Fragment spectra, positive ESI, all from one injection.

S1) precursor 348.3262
high (>30%) at m/z 173.1173, 219.1743 [C15H23O+].
mid (10-30%) at m/z 81.0699 [C6H9+], 109.1011 [C8H13+], 155.1066, 195.1375, 219.1403, 277.2157, 295.2274.
low (<10%) at m/z 93.0700 [C7H9+], 95.0855 [C7H11+], 97.1012 [C7H13+], 107.0855 [C8H11+], 125.0961 [C8H13O+], 130.1594 [C8H20N+], 149.1325 [C11H17+], 189.1120, 213.1486.
Annotation: The ion is C23H42NO+. Retention time: 544 s.

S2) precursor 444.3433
high (>30%) at m/z 115.0866 [C5H11N2O+], 116.0706 [C5H10NO2+], 444.3433 [C23H46N3O5+ (precursor)].
mid (10-30%) at m/z 133.0971 [C5H13N2O2+], 172.1081 [C7H14N3O2+].
low (<10%) at m/z 127.0866 [C6H11N2O+], 155.0808, 173.0919, 190.1185 [C7H16N3O3+], 230.9481, 237.2203, 266.2495, 312.2524, 426.3326.
Annotation: Ion C23H46N3O5+, likely [M+H]+ of C23H45N3O5; structure open. Likely class: Carboxylic acids and derivatives. Retention time: 544 s.
Chance of each structure for C23H45N3O5 [M+H]+: CCCCCCCCCCCCCC(O)CC(=O)NCC(=O)NC(CCCN)C(=O)O (in silico), p=21%; other, p=79%

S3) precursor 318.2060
high (>30%) at m/z 318.2061 [C19H28NO3+ (precursor)].
mid (10-30%) at m/z 86.0965 [C5H12N+], 273.1845 [C18H25O2+].
low (<10%) at m/z 96.0807 [C6H10N+], 114.0914 [C6H12NO+], 149.0597 [C9H9O2+], 161.0602 [C10H9O2+], 191.1066 [C12H15O2+], 205.1219, 206.0810 [C11H12NO3+], 217.1222 [C14H17O2+], 244.1336 [C15H18NO2+], 258.1613, 259.1690, 262.1433 [C15H20NO3+], 290.2101, 300.1966 [C19H26NO2+].
Annotation: The ion is C19H28NO3+. Retention time: 545 s.
